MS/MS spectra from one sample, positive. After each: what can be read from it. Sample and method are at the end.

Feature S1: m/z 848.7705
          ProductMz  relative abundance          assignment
             55.055                 9.9             C4H7+
             57.070                45.5             C4H9+
             67.055                38.5             C5H7+
             69.070                19.0             C5H9+
             71.086                32.7            C5H11+
             79.054                 4.2             C6H7+
             81.070                50.0             C6H9+
             83.086                24.6            C6H11+
             85.101                32.6            C6H13+
             93.070                10.5             C7H9+
             95.086                62.5            C7H11+
             97.101                15.3            C7H13+
            109.101                33.8            C8H13+
            119.085                 4.2            C9H11+
            123.117                17.2            C9H15+
            239.238                 5.1          C16H31O+
            263.236                17.1          C18H31O+
            313.273                 8.7         C19H37O3+
            551.502                41.4         C35H67O4+
            552.508                12.9
            575.504               100.0         C37H67O4+
            576.507                31.8
Level 3: TG 50:2 | C53H98O6 | [M+NH4]+. It comes off at 6.3 min.

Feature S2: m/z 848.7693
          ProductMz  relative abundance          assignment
             57.070                45.3             C4H9+
             67.055                37.5             C5H7+
             69.070                26.3             C5H9+
             71.086                47.3            C5H11+
             79.055                 5.6             C6H7+
             81.070                67.7             C6H9+
             83.086                30.2            C6H11+
             85.102                29.0            C6H13+
             93.070                 6.5             C7H9+
             95.086                62.1            C7H11+
             97.101                13.3            C7H13+
            107.086                 6.6            C8H11+
            109.101                38.3            C8H13+
            121.101                 5.5            C9H13+
            123.117                15.7            C9H15+
            137.132                 5.6           C10H17+
            239.237                 6.2          C16H31O+
            263.237                14.5          C18H31O+
            551.502                42.0         C35H67O4+
            552.507                16.1
            575.503               100.0         C37H67O4+
            576.506                34.3
Lipid: TG 50:2 (C53H98O6, [M+NH4]+). It comes off at 7.0 min.

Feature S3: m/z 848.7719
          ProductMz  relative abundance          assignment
             57.070                57.7             C4H9+
             67.055                47.9             C5H7+
             69.070                19.0             C5H9+
             71.086                38.4            C5H11+
             79.054                 6.1             C6H7+
             81.070                55.1             C6H9+
             83.086                27.0            C6H11+
             85.101                24.6            C6H13+
             93.070                18.6             C7H9+
             95.086                78.1            C7H11+
             97.101                18.1            C7H13+
            107.086                 7.2            C8H11+
            109.101                42.3            C8H13+
            123.117                21.3            C9H15+
            137.133                 6.3           C10H17+
            239.238                 5.6          C16H31O+
            263.237                 7.7          C18H31O+
            313.273                 6.8         C19H37O3+
            551.504                55.7         C35H67O4+
            552.507                17.9
            575.503               100.0         C37H67O4+
            576.505                44.4
[M+NH4]+ of TG 50:2, C53H98O6 (rule-based lipid annotation). It comes off at 6.0 min.

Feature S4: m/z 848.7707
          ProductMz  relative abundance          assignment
             55.055                10.7             C4H7+
             57.070                52.3             C4H9+
             67.055                30.2             C5H7+
             69.070                19.1             C5H9+
             71.086                35.0            C5H11+
             81.070                58.9             C6H9+
             83.086                30.1            C6H11+
             85.101                21.2            C6H13+
             93.070                10.4             C7H9+
             95.086                66.2            C7H11+
             97.101                13.7            C7H13+
            109.101                34.0            C8H13+
            123.117                18.8            C9H15+
            239.237                 9.7          C16H31O+
            263.236                10.9          C18H31O+
            313.273                 9.3         C19H37O3+
            355.069                11.4
            447.345                 5.3         C28H47O4+
            551.503                53.0         C35H67O4+
            552.505                13.1
            575.504               100.0         C37H67O4+
            576.508                35.1
triacylglycerol; TG 50:2; C53H98O6; [M+NH4]+. Sum composition; the individual chains are not resolved. It comes off at 6.5 min.

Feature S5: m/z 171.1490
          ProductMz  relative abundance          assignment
             55.055                 2.1
             57.070                 1.1
             60.045                 1.3
             72.045                44.5           C3H6NO+
             83.086                12.5            C6H11+
             89.071                78.0          C3H9N2O+
             90.074                 1.6
            109.101                 2.8
            116.972                 3.4
            126.092                 1.8
            128.951                 1.7
            130.061                36.1
            146.828                 1.6
            146.962                 1.5
            171.149               100.0 C9H19N2O+ (precursor)
Likely formula C9H18N2O ([M+H]+, ion C9H19N2O+). It comes off at 6.7 min.
Candidates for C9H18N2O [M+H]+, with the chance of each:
3-Cyclohexyl-1,1-dimethylurea, CN(C)C(=O)NC1CCCCC1 0.10
none of these 0.90

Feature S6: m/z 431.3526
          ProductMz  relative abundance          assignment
             69.070                10.6             C5H9+
             81.070                 6.8             C6H9+
             83.086                 6.3            C6H11+
             89.060                17.3
             95.086                 7.4            C7H11+
            107.086                10.4            C8H11+
            109.101                 8.2            C8H13+
            111.117                 7.2            C8H15+
            119.086               100.0            C9H11+
            133.086                10.3
            135.080                36.0           C9H11O+
            150.068                10.8         C9H10O2+•
            151.075                85.9          C9H11O2+
            165.091                11.7         C10H13O2+
            177.091                 8.9         C11H13O2+
            189.090                 6.4         C12H13O2+
            191.107                28.4         C12H15O2+
            205.122                 9.1         C13H17O2+
            395.331                14.1          C28H43O+
            413.341                31.9         C28H45O2+
            414.349                97.6        C28H46O2+•
            431.352                16.8 C28H47O3+ (precursor)
The ion is C28H47O3+. It comes off at 6.0 min.

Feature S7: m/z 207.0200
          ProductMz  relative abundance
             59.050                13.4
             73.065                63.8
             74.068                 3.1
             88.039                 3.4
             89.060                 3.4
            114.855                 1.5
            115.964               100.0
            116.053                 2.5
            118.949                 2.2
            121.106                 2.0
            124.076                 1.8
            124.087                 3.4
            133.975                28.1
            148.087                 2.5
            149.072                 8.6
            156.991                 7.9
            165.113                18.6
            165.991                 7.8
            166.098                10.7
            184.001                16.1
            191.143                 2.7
Unassigned. It comes off at 6.5 min.

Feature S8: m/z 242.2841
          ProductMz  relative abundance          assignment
             55.055                 1.8             C4H7+
             57.070                29.6             C4H9+
             67.095                 1.6
             71.049                 2.1
             71.086                28.1            C5H11+
             81.070                 2.3
             85.101                14.7            C6H13+
            114.956                 3.2
            131.975                 2.4
            176.959                 3.9
            177.980                 3.7
            178.960                 9.2
            226.081                 4.4
            242.284               100.0 C16H36N+ (precursor)
The ion is C16H36N+. Class: Organonitrogen compounds. It comes off at 5.9 min.

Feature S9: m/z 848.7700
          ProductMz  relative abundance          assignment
             55.055                11.9             C4H7+
             57.070                55.1             C4H9+
             67.055                41.1             C5H7+
             69.070                21.5             C5H9+
             71.086                39.8            C5H11+
             81.070                52.8             C6H9+
             83.086                30.2            C6H11+
             85.101                26.7            C6H13+
             93.070                 8.5             C7H9+
             95.086                71.5            C7H11+
             97.101                14.5            C7H13+
            109.101                38.6            C8H13+
            119.086                 5.9            C9H11+
            123.117                23.6            C9H15+
            137.132                11.0           C10H17+
            239.236                 5.6          C16H31O+
            263.237                 5.8          C18H31O+
            447.346                 5.6         C28H47O4+
            551.504                43.5         C35H67O4+
            552.509                18.4
            575.504               100.0         C37H67O4+
            576.508                34.0
[M+NH4]+ of TG 50:2, C53H98O6 (rule-based lipid annotation). Sum composition; the individual chains are not resolved. It comes off at 6.8 min.

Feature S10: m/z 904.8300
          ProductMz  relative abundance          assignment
             55.055                22.8             C4H7+
             57.070                57.3             C4H9+
             67.055                61.0             C5H7+
             69.070                42.4             C5H9+
             71.086                50.6            C5H11+
             81.070                68.9             C6H9+
             83.086                56.9            C6H11+
             85.101                34.7            C6H13+
             93.070                19.6             C7H9+
             95.086               100.0            C7H11+
             97.101                47.1            C7H13+
            109.101                51.0            C8H13+
            111.117                27.6            C8H15+
            121.101                35.6            C9H13+
            123.117                30.6            C9H15+
            135.117                27.6           C10H15+
            149.133                 7.3           C11H17+
            603.536                67.8         C39H71O4+
            604.539                26.2
            605.552                59.0         C39H73O4+
            606.556                25.9
            607.559                10.4
Level 3: TG 54:2 | C57H106O6 | [M+NH4]+. It comes off at 5.8 min.

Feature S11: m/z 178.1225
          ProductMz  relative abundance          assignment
             58.066                14.9            C3H8N+
             59.050                22.5            C3H7O+
             73.029                10.8
             87.044                 3.3
             88.021                 3.6
             89.060                12.1
             91.054                13.3             C7H7+
            103.075                11.1
            107.070                 5.2
            115.075                 3.8
            119.049                32.4            C8H7O+
            120.052                 2.3
            123.963                 2.7
            126.066                 2.4
            136.087                12.1
            137.082                 8.9
            138.067                 2.6
            140.853                 2.4
            151.098                 2.3
            161.071                 2.4
            162.067                 2.1
            178.122               100.0 C11H16NO+ (precursor)
The ion is C11H16NO+. It comes off at 6.9 min.
Candidates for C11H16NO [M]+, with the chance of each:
(2-formylphenyl)methyl-trimethylazanium, C[N+](C)(C)Cc1ccccc1C=O 0.18
(3-formylphenyl)methyl-trimethylazanium, C[N+](C)(C)Cc1cccc(C=O)c1 0.10
trimethyl(phenacyl)azanium, C[N+](C)(C)CC(=O)c1ccccc1 0.08
(4-formylphenyl)methyl-trimethylazanium, C[N+](C)(C)Cc1ccc(C=O)cc1 0.05
none of these 0.59

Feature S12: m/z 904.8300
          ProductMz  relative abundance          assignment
             55.055                28.0             C4H7+
             57.070                54.0             C4H9+
             67.055                58.7             C5H7+
             69.070                59.1             C5H9+
             71.086                54.2            C5H11+
             81.070                83.3             C6H9+
             83.086                55.6            C6H11+
             85.101                28.7            C6H13+
             93.070                20.1             C7H9+
             95.086               100.0            C7H11+
             97.101                46.0            C7H13+
            109.101                50.0            C8H13+
            111.117                19.6            C8H15+
            121.101                33.0            C9H13+
            123.117                20.6            C9H15+
            135.117                23.0           C10H15+
            265.252                16.8          C18H33O+
            603.534                72.2         C39H71O4+
            604.539                36.8        C39H72O4+•
            605.552                55.5         C39H73O4+
            606.551                18.5
            607.567                21.2         C39H75O4+
Lipid: TG 54:2 (C57H106O6, [M+NH4]+). Only the total of carbons and double bonds is known. It comes off at 7.0 min.

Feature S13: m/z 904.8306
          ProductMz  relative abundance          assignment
             55.055                27.2             C4H7+
             57.070                53.8             C4H9+
             67.055                59.0             C5H7+
             69.070                53.2             C5H9+
             71.086                49.7            C5H11+
             81.070                84.5             C6H9+
             83.086                52.6            C6H11+
             85.101                32.2            C6H13+
             93.070                20.0             C7H9+
             95.086               100.0            C7H11+
             97.101                40.7            C7H13+
            107.086                17.4            C8H11+
            109.101                50.6            C8H13+
            111.117                22.4            C8H15+
            121.101                26.4            C9H13+
            123.117                24.2            C9H15+
            135.117                27.3           C10H15+
            603.535                76.6         C39H71O4+
            604.537                32.5
            605.550                85.9         C39H73O4+
            606.555                39.7
            607.567                18.4         C39H75O4+
Lipid: TG 54:2 (C57H106O6, [M+NH4]+). It comes off at 6.6 min.

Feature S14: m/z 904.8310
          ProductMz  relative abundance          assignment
             55.055                23.6             C4H7+
             57.070                56.0             C4H9+
             67.055                56.9             C5H7+
             69.070                54.0             C5H9+
             71.086                46.7            C5H11+
             81.070                84.6             C6H9+
             83.086                51.1            C6H11+
             85.101                31.4            C6H13+
             93.070                20.3             C7H9+
             95.086               100.0            C7H11+
             97.101                47.2            C7H13+
            107.086                13.7            C8H11+
            109.101                52.4            C8H13+
            111.117                19.0            C8H15+
            121.101                28.2            C9H13+
            123.117                25.3            C9H15+
            135.117                30.6           C10H15+
            603.536                76.2         C39H71O4+
            604.538                33.9
            605.551                72.9         C39H73O4+
            606.554                30.6
            607.567                19.3         C39H75O4+
Level 3: TG 54:2 | C57H106O6 | [M+NH4]+. Sum composition; the individual chains are not resolved. It comes off at 6.3 min.

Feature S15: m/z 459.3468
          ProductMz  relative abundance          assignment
             69.070                14.1             C5H9+
             73.029                 7.0           C3H5O2+
             81.070                17.8             C6H9+
             83.086                 7.9            C6H11+
             95.086                15.8            C7H11+
            107.086                 9.3            C8H11+
            109.101                11.3            C8H13+
            119.086                51.7            C9H11+
            121.101                 9.2            C9H13+
            123.117                 6.5            C9H15+
            135.081                13.0           C9H11O+
            135.117                 7.2           C10H15+
            149.096                10.5          C10H13O+
            149.133                 6.7           C11H17+
            165.091               100.0         C10H13O2+
            166.095                10.7
            177.091                 7.7         C11H13O2+
            191.107                 8.8         C12H15O2+
            205.123                13.2         C13H17O2+
            397.346                 8.4          C28H45O+
            441.336                 8.9         C29H45O3+
            442.342                 6.6
The ion is C29H47O4+. Class: Prenol lipids. It comes off at 6.0 min.

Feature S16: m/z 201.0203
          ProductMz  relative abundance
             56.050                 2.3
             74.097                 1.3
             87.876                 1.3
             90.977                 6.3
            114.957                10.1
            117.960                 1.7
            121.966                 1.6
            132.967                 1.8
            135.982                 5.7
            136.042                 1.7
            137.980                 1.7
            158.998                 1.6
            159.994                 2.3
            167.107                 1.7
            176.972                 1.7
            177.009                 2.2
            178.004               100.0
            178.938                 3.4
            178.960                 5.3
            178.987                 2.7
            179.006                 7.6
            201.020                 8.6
Not annotated. It comes off at 7.2 min.

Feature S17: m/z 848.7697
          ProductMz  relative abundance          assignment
             55.055                 6.5             C4H7+
             57.070                52.3             C4H9+
             67.055                52.4             C5H7+
             69.070                11.7             C5H9+
             71.086                45.9            C5H11+
             81.070                80.2             C6H9+
             83.086                42.7            C6H11+
             85.101                31.7            C6H13+
             93.070                 6.3             C7H9+
             95.086                90.1            C7H11+
             97.101                 9.3            C7H13+
            109.101                45.1            C8H13+
            123.117                21.5            C9H15+
            224.207                 5.9
            239.237                 7.3          C16H31O+
            245.226                 6.8           C18H29+
            263.238                 7.3          C18H31O+
            313.274                 6.2         C19H37O3+
            551.503                39.2         C35H67O4+
            552.505                 8.6
            575.504               100.0         C37H67O4+
            576.505                41.3
[M+NH4]+ of TG 50:2, C53H98O6 (rule-based lipid annotation). Sum composition; the individual chains are not resolved. It comes off at 7.2 min.

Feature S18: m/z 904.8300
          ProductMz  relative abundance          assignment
             55.055                27.0             C4H7+
             57.070                69.4             C4H9+
             67.055                60.7             C5H7+
             69.070                63.7             C5H9+
             71.086                60.7            C5H11+
             81.070               100.0             C6H9+
             83.086                49.2            C6H11+
             85.101                34.7            C6H13+
             93.070                23.6             C7H9+
             95.086                95.9            C7H11+
             97.101                45.8            C7H13+
            107.086                15.4            C8H11+
            109.101                50.3            C8H13+
            111.117                19.2            C8H15+
            121.101                35.1            C9H13+
            123.117                34.2            C9H15+
            135.117                20.6           C10H15+
            603.533                83.7         C39H71O4+
            604.539                31.8
            605.550                85.2         C39H73O4+
            606.555                26.9
            607.564                18.5         C39H75O4+
Lipid: TG 54:2 (C57H106O6, [M+NH4]+). It comes off at 6.1 min.

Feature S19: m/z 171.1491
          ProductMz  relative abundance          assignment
             55.055                 2.2
             60.045                 1.4
             64.951                 1.0
             72.045                41.6           C3H6NO+
             73.048                 1.0
             83.086                14.1            C6H11+
             89.071                63.4          C3H9N2O+
             90.074                 1.9
            107.085                 1.4
            109.101                 2.2
            116.972                 4.5
            128.951                 1.3
            130.061                23.3
            139.988                 1.7
            148.978                 1.7
            171.149               100.0 C9H19N2O+ (precursor)
Likely formula C9H18N2O ([M+H]+, ion C9H19N2O+). It comes off at 6.5 min.
Candidates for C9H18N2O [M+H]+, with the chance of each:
3-Cyclohexyl-1,1-dimethylurea, CN(C)C(=O)NC1CCCCC1 0.10
none of these 0.90

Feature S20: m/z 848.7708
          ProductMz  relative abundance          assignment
             55.055                 5.8             C4H7+
             57.070                53.5             C4H9+
             67.055                45.7             C5H7+
             69.070                23.5             C5H9+
             71.086                46.9            C5H11+
             81.070                67.5             C6H9+
             83.086                28.2            C6H11+
             85.101                34.7            C6H13+
             93.070                14.1             C7H9+
             95.086                74.8            C7H11+
             97.101                13.3            C7H13+
            109.101                41.7            C8H13+
            121.101                 5.1            C9H13+
            123.117                21.9            C9H15+
            133.101                 9.5           C10H13+
            137.133                12.3           C10H17+
            239.237                 4.8          C16H31O+
            263.236                15.3          C18H31O+
            551.503                42.3         C35H67O4+
            552.506                15.4
            575.503               100.0         C37H67O4+
            576.505                32.2
triacylglycerol; TG 50:2; C53H98O6; [M+NH4]+. It comes off at 6.7 min.

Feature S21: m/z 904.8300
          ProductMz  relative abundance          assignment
             55.055                32.9             C4H7+
             57.070                74.0             C4H9+
             67.055                59.0             C5H7+
             69.070                55.2             C5H9+
             71.086                46.6            C5H11+
             81.070                99.6             C6H9+
             83.086                65.6            C6H11+
             85.101                27.5            C6H13+
             93.070                28.1             C7H9+
             95.086               100.0            C7H11+
             97.101                41.5            C7H13+
            109.101                61.7            C8H13+
            111.117                19.0            C8H15+
            121.101                30.6            C9H13+
            123.117                20.9            C9H15+
            135.117                16.1           C10H15+
            265.252                19.1          C18H33O+
            603.533                74.3         C39H71O4+
            604.538                33.9
            605.549                76.5         C39H73O4+
            606.552                28.9
            607.563                19.8         C39H75O4+
triacylglycerol; TG 54:2; C57H106O6; [M+NH4]+. It comes off at 6.0 min.

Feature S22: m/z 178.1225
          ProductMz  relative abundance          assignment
             58.066                16.9            C3H8N+
             59.050                 8.2            C3H7O+
             71.049                 0.9
             73.029                 3.1
             87.044                 1.0
             88.021                 1.2
             89.016                 0.8
             89.060                 1.8
             91.054                 8.4             C7H7+
             94.065                 0.8
             97.076                 0.8
            102.014                 0.8
            103.075                 3.5
            107.070                 1.1
            119.049                38.0            C8H7O+
            120.053                 3.2
            136.087                 6.1
            137.082                 1.2
            137.107                 1.1
            138.102                 0.9
            162.103                 0.9
            178.122               100.0 C11H16NO+ (precursor)
The ion is C11H16NO+. It comes off at 7.1 min.
Candidates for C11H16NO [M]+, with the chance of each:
(3-formylphenyl)methyl-trimethylazanium, C[N+](C)(C)Cc1cccc(C=O)c1 0.17
(2-formylphenyl)methyl-trimethylazanium, C[N+](C)(C)Cc1ccccc1C=O 0.17
trimethyl(phenacyl)azanium, C[N+](C)(C)CC(=O)c1ccccc1 0.16
(4-formylphenyl)methyl-trimethylazanium, C[N+](C)(C)Cc1ccc(C=O)cc1 0.04
none of these 0.46

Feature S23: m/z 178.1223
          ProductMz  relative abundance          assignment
             58.066                17.6            C3H8N+
             59.050                 4.0            C3H7O+
             59.073                 0.8
             62.982                 0.6
             71.049                 1.1
             73.029                 2.8
             88.022                 0.9
             89.060                 2.2
             91.054                10.8             C7H7+
             95.060                 0.9
             97.076                 1.2
            103.075                 2.2
            107.070                 1.0
            119.049                45.9            C8H7O+
            120.052                 2.9
            136.087                 3.5
            137.071                 1.0
            137.082                 1.0
            137.095                 1.1
            137.107                 0.7
            138.102                 0.9
            178.122               100.0 C11H16NO+ (precursor)
The ion is C11H16NO+. It comes off at 7.2 min.
Candidates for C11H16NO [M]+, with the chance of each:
(3-formylphenyl)methyl-trimethylazanium, C[N+](C)(C)Cc1cccc(C=O)c1 0.17
(2-formylphenyl)methyl-trimethylazanium, C[N+](C)(C)Cc1ccccc1C=O 0.17
trimethyl(phenacyl)azanium, C[N+](C)(C)CC(=O)c1ccccc1 0.16
(4-formylphenyl)methyl-trimethylazanium, C[N+](C)(C)Cc1ccc(C=O)cc1 0.04
none of these 0.46

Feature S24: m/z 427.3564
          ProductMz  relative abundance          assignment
             57.070                32.3             C4H9+
             59.050                 6.8            C3H7O+
             69.070                32.9             C5H9+
             71.086                40.6            C5H11+
             81.070                22.2             C6H9+
             83.086                12.0            C6H11+
             85.101                31.4            C6H13+
             91.054                22.7             C7H7+
             95.086                19.7            C7H11+
             97.101                11.6            C7H13+
            109.101                20.5            C8H13+
            111.117                10.6            C8H15+
            121.966                22.6
            123.117                 9.1            C9H15+
            135.117                 9.5           C10H15+
            144.983                 8.2
            151.075                 9.2          C9H11O2+
            162.969                 7.6
            165.091               100.0         C10H13O2+
            191.107                 7.5         C12H15O2+
            205.121                 8.2
            325.666                 6.9
Ion formula probably C29H47O2+. It comes off at 5.9 min.

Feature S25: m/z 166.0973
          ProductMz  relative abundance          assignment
             59.061                 3.2
             83.061                15.4           C4H7N2+
             84.045                 1.6
            102.956                 2.1
            107.061                 1.6
            121.966                 1.7
            124.087               100.0          C6H10N3+
            125.071                 8.4          C6H9N2O+
            125.082                16.1
            125.091                 7.1
            125.972                 2.9
            126.066                 1.5
            148.087                 8.4          C8H10N3+
            149.071                 2.7
            149.082                 1.8
            150.066                 1.8
            166.097                35.4 C8H12N3O+ (precursor)
Likely formula C8H11N3O ([M+H]+, ion C8H12N3O+). It comes off at 7.1 min.
Candidates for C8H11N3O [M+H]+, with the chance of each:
N-(2,5-dimethylpyrimidin-4-yl)acetamide, CC(=O)Nc1nc(C)ncc1C (in silico) 0.09
CC(=O)Nc1cnc(C)nc1C (in silico) 0.04
CC(=O)Nc1nc(C)cnc1C (in silico) 0.04
none of these 0.83

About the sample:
Organism or sample type: Rattus norvegicus
Acquired on: Q Exactive
Material: feces
Study: ONR RatStudy
